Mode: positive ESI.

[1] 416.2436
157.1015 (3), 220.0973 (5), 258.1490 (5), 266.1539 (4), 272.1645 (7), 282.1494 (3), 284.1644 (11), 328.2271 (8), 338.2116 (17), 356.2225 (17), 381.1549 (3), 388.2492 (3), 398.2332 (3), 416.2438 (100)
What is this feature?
The ion is C24H34NO5+. Eluted at 5.3 min.
Annotated peaks: 157.1015: C12H13+; 220.0973: C12H14NO3+; 258.1490: C16H20NO2+; 266.1539: C18H20NO+; 272.1645: C17H22NO2+; 282.1494: C18H20NO2+; 284.1644: C18H22NO2+; 328.2271: C21H30NO2+; 338.2116: C22H28NO2+; 356.2225: C22H30NO3+; 388.2492: C23H34NO4+; 398.2332: C24H32NO4+; 416.2438: C24H34NO5+ precursor

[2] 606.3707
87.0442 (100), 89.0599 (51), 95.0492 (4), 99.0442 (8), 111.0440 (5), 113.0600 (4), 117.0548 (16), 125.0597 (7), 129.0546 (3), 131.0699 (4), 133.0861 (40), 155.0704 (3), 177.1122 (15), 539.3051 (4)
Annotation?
Ion C26H56NO14+, likely [M+NH4]+ of C26H52O14; structure open. Class: Carboxylic acids and derivatives. Eluted at 5.3 min.
Annotated peaks: 87.0442: C4H7O2+; 89.0599: C4H9O2+; 95.0492: C6H7O+; 99.0442: C5H7O2+; 111.0440: C6H7O2+; 113.0600: C6H9O2+; 117.0548: C5H9O3+; 125.0597: C7H9O2+; 133.0861: C6H13O3+; 177.1122: C8H17O4+
Structure candidates for C26H52O14 [M+NH4]+, most likely first: CC(=O)OCCOCCOCCOCCOCCOCCOCCOCCOCCOCCOCCOCCO (in silico), p=0.23; something else, p=0.77

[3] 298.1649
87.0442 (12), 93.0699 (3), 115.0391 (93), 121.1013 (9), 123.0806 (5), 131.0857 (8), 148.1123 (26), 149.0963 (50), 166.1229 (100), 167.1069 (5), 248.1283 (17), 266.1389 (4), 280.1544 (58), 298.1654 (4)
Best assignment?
The ion is C15H24NO5+. Eluted at 5.3 min.
Annotated peaks: 87.0442: C4H7O2+; 115.0391: C5H7O3+; 121.1013: C9H13+; 123.0806: C8H11O+; 148.1123: C10H14N+; 149.0963: C10H13O+; 166.1229: C10H16NO+; 167.1069: C10H15O2+; 248.1283: C14H18NO3+; 280.1544: C15H22NO4+; 298.1654: C15H24NO5+ precursor

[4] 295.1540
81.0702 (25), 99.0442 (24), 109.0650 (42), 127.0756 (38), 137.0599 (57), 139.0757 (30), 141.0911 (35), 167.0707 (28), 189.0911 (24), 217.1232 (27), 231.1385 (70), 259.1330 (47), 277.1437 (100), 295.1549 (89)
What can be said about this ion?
The ion is C16H23O5+. Eluted at 5.3 min.
Annotated peaks: 81.0702: C6H9+; 99.0442: C5H7O2+; 109.0650: C7H9O+; 127.0756: C7H11O2+; 137.0599: C8H9O2+; 139.0757: C8H11O2+; 141.0911: C8H13O2+; 167.0707: C9H11O3+; 189.0911: C12H13O2+; 217.1232: C14H17O2+; 231.1385: C15H19O2+; 259.1330: C16H19O3+; 277.1437: C16H21O4+; 295.1549: C16H23O5+ precursor
Structure candidates for C16H22O5 [M+H]+, most likely first: CC1=C(C=O)OC2OC3(C)CCC4C(C)CCC1C24OO3, p=0.08; C=C1C(=O)OC2OC3(C)CCC4C(C)CCC1(C)C24OO3, p=0.06; CC1CCC2C(C)C(=O)OC3OC4(C)CCC1C32C(=O)O4, p=0.04; something else, p=0.82

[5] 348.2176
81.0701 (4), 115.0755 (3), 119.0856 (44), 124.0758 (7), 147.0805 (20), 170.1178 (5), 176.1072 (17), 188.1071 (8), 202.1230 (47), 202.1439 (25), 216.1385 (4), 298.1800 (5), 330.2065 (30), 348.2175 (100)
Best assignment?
Ion C20H30NO4+, likely [M+H]+ of C20H29NO4; structure open. Eluted at 5.3 min.
Annotated peaks: 81.0701: C6H9+; 115.0755: C6H11O2+; 119.0856: C9H11+; 124.0758: C7H10NO+; 147.0805: C10H11O+; 170.1178: C9H16NO2+; 176.1072: C11H14NO+; 188.1071: C12H14NO+; 202.1230: C13H16NO+; 202.1439: C10H20NO3+; 216.1385: C14H18NO+; 298.1800: C19H24NO2+; 330.2065: C20H28NO3+; 348.2175: C20H30NO4+ precursor

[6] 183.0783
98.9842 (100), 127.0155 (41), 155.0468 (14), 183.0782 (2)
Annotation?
C6H15O4P, seen as [M+H]+; assigned to Triethyl phosphate, CCOP(=O)(OCC)OCC. Class: Organic phosphoric acids and derivatives. Eluted at 5.3 min.
Annotated peaks: 98.9842: H4O4P+; 127.0155: C2H8O4P+; 155.0468: C4H12O4P+; 183.0782: C6H16O4P+ precursor
Structure candidates for C6H15O4P [M+H]+, most likely first: Triethyl phosphate, CCOP(=O)(OCC)OCC, p=0.98; something else, p=0.02

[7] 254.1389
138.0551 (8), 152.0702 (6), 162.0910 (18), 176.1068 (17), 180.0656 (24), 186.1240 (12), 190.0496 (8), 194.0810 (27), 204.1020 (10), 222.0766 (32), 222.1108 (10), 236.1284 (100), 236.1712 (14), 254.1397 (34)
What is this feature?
Ion C13H20NO4+, likely [M+H]+ of C13H19NO4; structure open. Eluted at 5.3 min.
Annotated peaks: 138.0551: C7H8NO2+; 152.0702: C8H10NO2+; 162.0910: C10H12NO+; 176.1068: C11H14NO+; 180.0656: C9H10NO3+; 194.0810: C10H12NO3+; 204.1020: C12H14NO2+; 236.1284: C13H18NO3+; 254.1397: C13H20NO4+ precursor

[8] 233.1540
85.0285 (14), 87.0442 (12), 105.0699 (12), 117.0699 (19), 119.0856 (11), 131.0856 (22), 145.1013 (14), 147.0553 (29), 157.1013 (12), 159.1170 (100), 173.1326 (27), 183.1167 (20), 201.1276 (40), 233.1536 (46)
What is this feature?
The ion is C15H21O2+. Eluted at 5.4 min.
Annotated peaks: 85.0285: C4H5O2+; 87.0442: C4H7O2+; 105.0699: C8H9+; 117.0699: C9H9+; 119.0856: C9H11+; 157.1013: C12H13+; 159.1170: C12H15+; 173.1326: C13H17+; 183.1167: C14H15+; 201.1276: C14H17O+; 233.1536: C15H21O2+ precursor

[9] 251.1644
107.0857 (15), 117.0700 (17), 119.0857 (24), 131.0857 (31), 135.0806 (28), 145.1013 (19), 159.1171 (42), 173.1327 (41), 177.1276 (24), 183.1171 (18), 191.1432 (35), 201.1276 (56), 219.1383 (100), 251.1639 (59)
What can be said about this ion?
The ion is C15H23O3+. Eluted at 5.4 min.
Annotated peaks: 107.0857: C8H11+; 117.0700: C9H9+; 119.0857: C9H11+; 135.0806: C9H11O+; 159.1171: C12H15+; 173.1327: C13H17+; 177.1276: C12H17O+; 183.1171: C14H15+; 191.1432: C13H19O+; 201.1276: C14H17O+; 219.1383: C14H19O2+; 251.1639: C15H23O3+ precursor

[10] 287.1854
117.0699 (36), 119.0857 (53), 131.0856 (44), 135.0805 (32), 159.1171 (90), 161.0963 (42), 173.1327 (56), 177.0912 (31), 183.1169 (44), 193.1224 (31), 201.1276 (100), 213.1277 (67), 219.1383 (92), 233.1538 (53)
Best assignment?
Ion C15H27O5+, likely [M+H]+ of C15H26O5; structure open. Eluted at 5.4 min.
Annotated peaks: 117.0699: C9H9+; 119.0857: C9H11+; 135.0805: C9H11O+; 159.1171: C12H15+; 173.1327: C13H17+; 183.1169: C14H15+; 193.1224: C12H17O2+; 201.1276: C14H17O+; 219.1383: C14H19O2+; 233.1538: C15H21O2+

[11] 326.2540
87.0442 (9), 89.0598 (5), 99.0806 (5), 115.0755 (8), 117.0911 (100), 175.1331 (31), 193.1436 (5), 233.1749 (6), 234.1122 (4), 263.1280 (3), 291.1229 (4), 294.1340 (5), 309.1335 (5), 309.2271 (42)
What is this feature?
Ion C15H36NO6+, likely [M+NH4]+ of C15H32O6; structure open. Class: Organooxygen compounds. Eluted at 5.5 min.
Annotated peaks: 87.0442: C4H7O2+; 89.0598: C4H9O2+; 99.0806: C6H11O+; 115.0755: C6H11O2+; 117.0911: C6H13O2+; 175.1331: C9H19O3+; 193.1436: C9H21O4+; 233.1749: C12H25O4+; 309.2271: C15H33O6+

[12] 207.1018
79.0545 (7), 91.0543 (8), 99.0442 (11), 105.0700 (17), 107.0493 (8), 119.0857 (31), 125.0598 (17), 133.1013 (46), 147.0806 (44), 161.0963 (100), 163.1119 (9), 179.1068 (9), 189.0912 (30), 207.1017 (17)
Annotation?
The ion is C12H15O3+. Eluted at 5.5 min.
Annotated peaks: 79.0545: C6H7+; 91.0543: C7H7+; 99.0442: C5H7O2+; 105.0700: C8H9+; 107.0493: C7H7O+; 119.0857: C9H11+; 125.0598: C7H9O2+; 133.1013: C10H13+; 147.0806: C10H11O+; 161.0963: C11H13O+; 163.1119: C11H15O+; 179.1068: C11H15O2+; 189.0912: C12H13O2+; 207.1017: C12H15O3+ precursor

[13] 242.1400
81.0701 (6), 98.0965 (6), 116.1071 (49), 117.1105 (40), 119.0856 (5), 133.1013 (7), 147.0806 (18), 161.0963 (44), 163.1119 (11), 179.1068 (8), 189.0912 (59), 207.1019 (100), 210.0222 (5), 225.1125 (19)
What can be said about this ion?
The ion is C12H20NO4+. Eluted at 5.5 min.
Annotated peaks: 81.0701: C6H9+; 119.0856: C9H11+; 133.1013: C10H13+; 147.0806: C10H11O+; 161.0963: C11H13O+; 163.1119: C11H15O+; 179.1068: C11H15O2+; 189.0912: C12H13O2+; 207.1019: C12H15O3+; 225.1125: C12H17O4+

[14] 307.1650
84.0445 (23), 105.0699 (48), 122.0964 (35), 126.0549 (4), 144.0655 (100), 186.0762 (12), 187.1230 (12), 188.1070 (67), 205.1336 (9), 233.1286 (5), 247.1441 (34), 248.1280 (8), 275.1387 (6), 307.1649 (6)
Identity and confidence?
Ion C16H23N2O4+, likely [M+H]+ of C16H22N2O4; structure open. Class: Carboxylic acids and derivatives. Eluted at 5.5 min.
Annotated peaks: 84.0445: C4H6NO+; 105.0699: C8H9+; 122.0964: C8H12N+; 144.0655: C6H10NO3+; 186.0762: C8H12NO4+; 187.1230: C12H15N2+; 188.1070: C12H14NO+; 205.1336: C12H17N2O+; 233.1286: C13H17N2O2+; 247.1441: C14H19N2O2+; 248.1280: C14H18NO3+; 275.1387: C15H19N2O3+; 307.1649: C16H23N2O4+ precursor
Structure candidates for C16H22N2O4 [M+H]+, most likely first: COC(=O)C(CCC(=O)NCCc1ccccc1)NC(C)=O (in silico), p=0.21; something else, p=0.79

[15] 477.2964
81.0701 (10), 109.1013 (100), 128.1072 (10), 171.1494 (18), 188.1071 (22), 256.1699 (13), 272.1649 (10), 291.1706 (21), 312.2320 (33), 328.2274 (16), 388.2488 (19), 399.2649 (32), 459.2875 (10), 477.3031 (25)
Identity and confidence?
Ion C26H41N2O6+, likely [M+H]+ of C26H40N2O6; structure open. Eluted at 5.5 min.
Annotated peaks: 81.0701: C6H9+; 109.1013: C8H13+; 128.1072: C7H14NO+; 171.1494: C9H19N2O+; 188.1071: C12H14NO+; 256.1699: C17H22NO+; 272.1649: C17H22NO2+; 291.1706: C16H23N2O3+; 312.2320: C21H30NO+; 328.2274: C21H30NO2+; 388.2488: C23H34NO4+; 399.2649: C24H35N2O3+; 459.2875: C26H39N2O5+

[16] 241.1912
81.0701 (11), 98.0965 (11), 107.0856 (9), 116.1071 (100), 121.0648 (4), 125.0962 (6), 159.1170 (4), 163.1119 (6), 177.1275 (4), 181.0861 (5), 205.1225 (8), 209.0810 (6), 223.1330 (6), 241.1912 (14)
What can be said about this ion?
The ion is C13H25N2O2+. Class: Organooxygen compounds. Eluted at 5.6 min.
Annotated peaks: 81.0701: C6H9+; 98.0965: C6H12N+; 107.0856: C8H11+; 116.1071: C6H14NO+; 121.0648: C8H9O+; 125.0962: C8H13O+; 159.1170: C12H15+; 163.1119: C11H15O+; 241.1912: C13H25N2O2+ precursor

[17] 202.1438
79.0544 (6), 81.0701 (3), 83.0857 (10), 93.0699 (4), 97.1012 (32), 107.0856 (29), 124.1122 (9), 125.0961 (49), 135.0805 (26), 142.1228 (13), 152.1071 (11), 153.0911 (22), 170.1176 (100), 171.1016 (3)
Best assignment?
The ion is C10H20NO3+. Eluted at 5.6 min.
Annotated peaks: 79.0544: C6H7+; 83.0857: C6H11+; 93.0699: C7H9+; 97.1012: C7H13+; 107.0856: C8H11+; 124.1122: C8H14N+; 125.0961: C8H13O+; 135.0805: C9H11O+; 142.1228: C8H16NO+; 152.1071: C9H14NO+; 153.0911: C9H13O2+; 170.1176: C9H16NO2+

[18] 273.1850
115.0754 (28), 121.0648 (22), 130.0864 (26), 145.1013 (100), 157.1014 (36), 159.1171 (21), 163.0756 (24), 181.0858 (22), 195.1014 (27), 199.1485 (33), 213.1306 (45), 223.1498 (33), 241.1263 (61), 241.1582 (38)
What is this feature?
The ion is C18H25O2+. Eluted at 5.6 min.
Annotated peaks: 115.0754: C6H11O2+; 121.0648: C8H9O+; 157.1014: C12H13+; 159.1171: C12H15+; 163.0756: C10H11O2+; 199.1485: C15H19+; 241.1582: C17H21O+

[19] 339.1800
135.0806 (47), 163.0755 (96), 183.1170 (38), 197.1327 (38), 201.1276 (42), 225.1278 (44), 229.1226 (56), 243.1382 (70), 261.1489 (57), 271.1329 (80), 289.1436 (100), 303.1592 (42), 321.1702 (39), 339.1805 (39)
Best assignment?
The ion is C18H27O6+. Eluted at 5.6 min.
Annotated peaks: 135.0806: C9H11O+; 163.0755: C10H11O2+; 183.1170: C14H15+; 197.1327: C15H17+; 201.1276: C14H17O+; 225.1278: C16H17O+; 229.1226: C15H17O2+; 243.1382: C16H19O2+; 261.1489: C16H21O3+; 271.1329: C17H19O3+; 289.1436: C17H21O4+; 303.1592: C18H23O4+; 321.1702: C18H25O5+; 339.1805: C18H27O6+ precursor

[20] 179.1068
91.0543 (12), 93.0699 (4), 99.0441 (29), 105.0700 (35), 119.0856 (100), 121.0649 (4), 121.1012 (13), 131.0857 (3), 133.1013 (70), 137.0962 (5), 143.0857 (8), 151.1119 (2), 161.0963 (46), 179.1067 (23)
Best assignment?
Ion C11H15O2+, likely [M+H]+ of C11H14O2; structure open. Eluted at 5.6 min.
Annotated peaks: 91.0543: C7H7+; 99.0441: C5H7O2+; 105.0700: C8H9+; 119.0856: C9H11+; 121.0649: C8H9O+; 121.1012: C9H13+; 133.1013: C10H13+; 137.0962: C9H13O+; 143.0857: C11H11+; 161.0963: C11H13O+; 179.1067: C11H15O2+ precursor

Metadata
Source given for the study: environmental samples
Acquired on: Q Exactive
Extract: solid-phase extraction (PPL)
Setting: coral reef, Moorea
Material: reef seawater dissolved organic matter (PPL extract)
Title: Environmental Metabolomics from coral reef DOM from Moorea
